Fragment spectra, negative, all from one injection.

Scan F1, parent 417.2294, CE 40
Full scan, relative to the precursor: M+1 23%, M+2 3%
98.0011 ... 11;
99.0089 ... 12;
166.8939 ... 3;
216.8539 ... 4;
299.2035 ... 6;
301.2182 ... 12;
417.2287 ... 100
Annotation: C24H33O6-; most likely C24H34O6 as [M-H]-. No structure assigned. Estimated probability 0.95. Elutes at 757 s.
Candidates for C24H34O6 [M-H]-, with the chance of each: CC(C)C1=CC23CCC4C(C)(C(=O)O)CCCC4(C)C2CC1C(C(=O)O)C3C(=O)O 43%; CC(C)C1=CC23CCC4C(C)(C(=O)O)CCCC4(C)C2CC1C(OC=O)C3C(=O)O 5%; none of these 52%
Fragment ions: 417.2287 = precursor; 301.2182 = C20H29O2- loss of C4H4O4; 99.0089 = C4H3O3-; 98.0011 = C4H2O3-•

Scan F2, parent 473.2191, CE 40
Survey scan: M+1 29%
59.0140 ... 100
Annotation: Ion formula probably C26H33O8-. Estimated probability 0.88. Elutes at 759 s.
Candidates for C24H30O6 [M+CH3COO]-, with the chance of each: CC(=O)OCC(=O)C1(O)C(C)CC2C3CCC4=CC(=O)C=CC4(C)C3C(=O)CC21C 13%; none of these 87%
Fragment ions: 59.0140 = C2H3O2-

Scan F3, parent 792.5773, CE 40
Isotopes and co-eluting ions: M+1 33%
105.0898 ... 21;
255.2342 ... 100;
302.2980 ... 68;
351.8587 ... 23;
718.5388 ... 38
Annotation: [M+CH3COO]- of PC 16:0_16:0, C40H80NO8P (rule-based lipid annotation). Elutes at 852 s.
Fragment ions: 255.2342 = C16H31O2-

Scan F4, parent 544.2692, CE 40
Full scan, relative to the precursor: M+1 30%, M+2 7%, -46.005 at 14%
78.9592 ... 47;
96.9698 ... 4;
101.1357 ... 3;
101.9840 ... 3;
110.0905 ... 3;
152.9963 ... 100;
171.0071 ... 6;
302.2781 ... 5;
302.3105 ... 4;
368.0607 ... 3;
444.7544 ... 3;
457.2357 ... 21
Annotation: Ion formula C26H43NO9P-; adduct and structure open. Class: Glycerophospholipids. Estimated probability 1.00. Elutes at 855 s.
Fragment ions: 171.0071 = C3H8O6P-; 152.9963 = C3H6O5P-; 78.9592 = O3P-

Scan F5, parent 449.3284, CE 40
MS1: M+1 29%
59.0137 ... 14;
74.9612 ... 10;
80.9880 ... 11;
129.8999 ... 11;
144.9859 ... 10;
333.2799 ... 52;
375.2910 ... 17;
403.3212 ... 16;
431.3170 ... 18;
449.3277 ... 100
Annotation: Ion formula C27H45O5-; adduct and structure open. Estimated probability 0.96. Elutes at 866 s.
Fragment ions: 449.3277 = precursor; 431.3170 = C27H43O4- loss of H2O; 375.2910 = C24H39O3- loss of C3H6O2; 333.2799 = C22H37O2- loss of C5H8O3; 59.0137 = C2H3O2-

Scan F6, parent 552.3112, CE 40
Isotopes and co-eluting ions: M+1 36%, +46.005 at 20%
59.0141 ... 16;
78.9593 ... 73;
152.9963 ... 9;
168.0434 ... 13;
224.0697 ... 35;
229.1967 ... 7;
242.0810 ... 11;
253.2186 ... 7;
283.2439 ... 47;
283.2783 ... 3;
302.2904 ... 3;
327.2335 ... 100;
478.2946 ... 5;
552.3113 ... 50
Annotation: Ion formula C29H47NO7P-; adduct and structure open. Class: Glycerophospholipids. Estimated probability 0.97. Elutes at 870 s.
Fragment ions: 552.3113 = precursor; 327.2335 = C22H31O2-; 283.2439 = C21H31-; 253.2186 = C16H29O2-; 242.0810 = C7H17NO6P-; 229.1967 = C17H25-; 224.0697 = C7H15NO5P-; 168.0434 = C4H11NO4P-; 152.9963 = C3H6O5P-; 78.9593 = O3P-; 59.0141 = C2H3O2-

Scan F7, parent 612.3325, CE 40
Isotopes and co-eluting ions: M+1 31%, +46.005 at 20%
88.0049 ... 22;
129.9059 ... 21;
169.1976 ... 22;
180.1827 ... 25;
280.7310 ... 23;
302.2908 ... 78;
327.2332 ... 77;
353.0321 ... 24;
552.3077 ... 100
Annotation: Fragments are those of a lysophosphatidylcholine. Mass fits LPC 22:6, C30H50NO7P, as [M+HCOO]-. Elutes at 870 s.
Fragment ions: 327.2332 = C22H31O2-; 169.1976 = C12H25-; 88.0049 = C2H2NO3-

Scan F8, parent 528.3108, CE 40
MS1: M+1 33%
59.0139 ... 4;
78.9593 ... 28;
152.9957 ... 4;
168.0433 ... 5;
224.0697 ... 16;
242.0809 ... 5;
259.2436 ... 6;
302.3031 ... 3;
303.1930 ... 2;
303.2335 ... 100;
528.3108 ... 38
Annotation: Ion formula C27H47NO7P-; adduct and structure open. Class: Glycerophospholipids. Estimated probability 1.00. Elutes at 872 s.
Fragment ions: 528.3108 = precursor; 303.2335 = C20H31O2-; 259.2436 = C19H31-; 242.0809 = C7H17NO6P-; 224.0697 = C7H15NO5P-; 168.0433 = C4H11NO4P-; 152.9957 = C3H6O5P-; 78.9593 = O3P-; 59.0139 = C2H3O2-

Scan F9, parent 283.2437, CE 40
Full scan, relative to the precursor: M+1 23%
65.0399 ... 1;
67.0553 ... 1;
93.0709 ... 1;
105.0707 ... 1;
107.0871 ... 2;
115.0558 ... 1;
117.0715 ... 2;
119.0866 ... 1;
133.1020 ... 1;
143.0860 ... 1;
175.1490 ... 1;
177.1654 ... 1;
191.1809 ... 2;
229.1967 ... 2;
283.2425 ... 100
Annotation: Ion formula C21H31-; adduct and structure open. Estimated probability 0.96. Elutes at 875 s.
Fragment ions: 283.2425 = precursor; 229.1967 = C17H25- loss of C4H6; 191.1809 = C14H23- loss of C7H8; 177.1654 = C13H21- loss of C8H10; 175.1490 = C13H19- loss of C8H12; 143.0860 = C11H11- loss of C10H20; 133.1020 = C10H13- loss of C11H18; 119.0866 = C9H11- loss of C12H20; 117.0715 = C9H9- loss of C12H22; 115.0558 = C9H7- loss of C12H24; 107.0871 = C8H11- loss of C13H20; 105.0707 = C8H9- loss of C13H22; 93.0709 = C7H9- loss of C14H22; 67.0553 = C5H7-; 65.0399 = C5H5-

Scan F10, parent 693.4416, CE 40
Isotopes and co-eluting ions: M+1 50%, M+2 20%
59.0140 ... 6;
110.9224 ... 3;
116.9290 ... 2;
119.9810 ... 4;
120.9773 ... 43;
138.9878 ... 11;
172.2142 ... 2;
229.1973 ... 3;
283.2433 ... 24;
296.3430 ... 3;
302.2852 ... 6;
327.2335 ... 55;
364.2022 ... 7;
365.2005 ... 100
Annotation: Not annotated. Elutes at 876 s.

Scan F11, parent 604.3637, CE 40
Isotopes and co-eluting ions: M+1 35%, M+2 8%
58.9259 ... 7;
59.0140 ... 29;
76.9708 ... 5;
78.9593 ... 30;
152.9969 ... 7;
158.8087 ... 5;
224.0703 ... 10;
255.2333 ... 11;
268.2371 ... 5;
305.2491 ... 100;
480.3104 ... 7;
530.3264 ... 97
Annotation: Ion formula C30H55NO9P-; adduct and structure open. Class: Glycerophospholipids. Estimated probability 0.96. Elutes at 886 s.
Fragment ions: 530.3264 = C27H49NO7P- loss of C3H6O2; 480.3104 = C23H47NO7P- loss of C7H8O2; 305.2491 = C20H33O2-; 255.2333 = C16H31O2-; 224.0703 = C7H15NO5P-; 152.9969 = C3H6O5P-; 78.9593 = O3P-; 59.0140 = C2H3O2-

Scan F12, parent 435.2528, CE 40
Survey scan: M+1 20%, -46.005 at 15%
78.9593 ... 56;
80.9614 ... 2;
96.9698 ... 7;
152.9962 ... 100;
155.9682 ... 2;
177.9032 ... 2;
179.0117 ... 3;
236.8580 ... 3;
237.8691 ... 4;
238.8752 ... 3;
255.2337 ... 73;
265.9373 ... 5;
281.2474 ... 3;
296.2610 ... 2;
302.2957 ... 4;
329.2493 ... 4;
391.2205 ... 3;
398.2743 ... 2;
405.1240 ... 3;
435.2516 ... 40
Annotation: Ion formula C21H40O7P-; adduct and structure open. Class: Glycerophospholipids. Possibly formed in the source. Estimated probability 1.00. Elutes at 887 s.
Fragment ions: 435.2516 = precursor; 255.2337 = C16H31O2- loss of C5H9O5P; 152.9962 = C3H6O5P-; 96.9698 = H2O4P-; 78.9593 = O3P-

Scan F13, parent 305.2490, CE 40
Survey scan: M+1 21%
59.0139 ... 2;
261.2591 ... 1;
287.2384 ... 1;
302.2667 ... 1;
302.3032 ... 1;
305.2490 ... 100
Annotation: Ion formula C20H33O2-; adduct and structure open. Class: Fatty Acyls. Possibly formed in the source. Estimated probability 1.00. Elutes at 892 s.
Fragment ions: 305.2490 = precursor; 287.2384 = C20H31O- loss of H2O; 261.2591 = C19H33- loss of CO2; 59.0139 = C2H3O2-

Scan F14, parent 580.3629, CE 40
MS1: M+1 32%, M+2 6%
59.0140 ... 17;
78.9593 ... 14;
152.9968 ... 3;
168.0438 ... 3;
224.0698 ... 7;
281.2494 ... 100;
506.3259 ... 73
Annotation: Ion formula C28H55NO9P-; adduct and structure open. Class: Glycerophospholipids. Estimated probability 1.00. Elutes at 897 s.
Fragment ions: 506.3259 = C25H49NO7P- loss of C3H6O2; 281.2494 = C18H33O2-; 224.0698 = C7H15NO5P-; 78.9593 = O3P-; 59.0140 = C2H3O2-

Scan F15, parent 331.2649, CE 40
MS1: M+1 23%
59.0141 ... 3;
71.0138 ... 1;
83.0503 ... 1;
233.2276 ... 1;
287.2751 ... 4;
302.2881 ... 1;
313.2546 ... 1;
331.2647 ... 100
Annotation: Ion formula C22H35O2-; adduct and structure open. Class: Fatty Acyls. Estimated probability 1.00. Elutes at 900 s.
Fragment ions: 331.2647 = precursor; 313.2546 = C22H33O- loss of H2O; 287.2751 = C21H35- loss of CO2; 233.2276 = C17H29- loss of C5H6O2; 83.0503 = C5H7O-; 71.0138 = C3H3O2-; 59.0141 = C2H3O2-

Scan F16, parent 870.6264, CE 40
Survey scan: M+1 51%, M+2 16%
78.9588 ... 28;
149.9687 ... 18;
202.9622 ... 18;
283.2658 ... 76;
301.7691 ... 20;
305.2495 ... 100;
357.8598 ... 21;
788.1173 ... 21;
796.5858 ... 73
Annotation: Level 3: PC 18:0_20:3 | C46H86NO8P | [M+CH3COO]-. Elutes at 912 s.
Fragment ions: 796.5858 = C45H83NO8P- loss of C3H6O2; 305.2495 = C20H33O2-; 283.2658 = C18H35O2-; 149.9687 = C2NO7-; 78.9588 = O3P-

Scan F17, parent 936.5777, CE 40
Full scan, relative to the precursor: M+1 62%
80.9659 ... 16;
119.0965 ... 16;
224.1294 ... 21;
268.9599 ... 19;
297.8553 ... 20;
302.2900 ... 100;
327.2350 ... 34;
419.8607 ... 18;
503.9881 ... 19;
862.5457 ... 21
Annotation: Head-group and chain ions give phosphatidylcholine: PC 22:6_22:6, C52H80NO8P, [M+CH3COO]-. Elutes at 928 s.
Fragment ions: 224.1294 = C12H18NO3-

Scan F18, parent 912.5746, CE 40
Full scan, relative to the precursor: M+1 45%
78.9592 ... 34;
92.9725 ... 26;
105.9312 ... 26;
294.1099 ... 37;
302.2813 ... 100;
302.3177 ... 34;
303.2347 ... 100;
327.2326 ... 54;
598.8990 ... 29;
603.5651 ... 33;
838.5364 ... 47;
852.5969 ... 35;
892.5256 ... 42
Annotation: Lipid: PC 20:4_22:6 (C50H80NO8P, [M+CH3COO]-). Elutes at 943 s.
Fragment ions: 303.2347 = C20H31O2-; 78.9592 = O3P-

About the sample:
Species: Mus musculus
MS platform: Thermo Q Exactive HF hybrid Orbitrap
Preparation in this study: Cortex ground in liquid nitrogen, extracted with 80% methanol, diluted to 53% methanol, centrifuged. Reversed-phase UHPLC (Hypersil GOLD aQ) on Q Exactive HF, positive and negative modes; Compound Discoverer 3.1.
Study design: Metabolomics of the anterior cingulate cortex of two autism mouse models (Shank3b knockout and FMR1 knockout) compared with their wild-type controls. The design has four mice per genotype plus pooled QC runs.
Genotype: FMR1 knockout
Material: anterior cingulate cortex
This injection: treatment: KO; chromatography: Reversed phase; Thermo Hypersil GOLD aQ (100 x 2.1mm,1.9um)
Project: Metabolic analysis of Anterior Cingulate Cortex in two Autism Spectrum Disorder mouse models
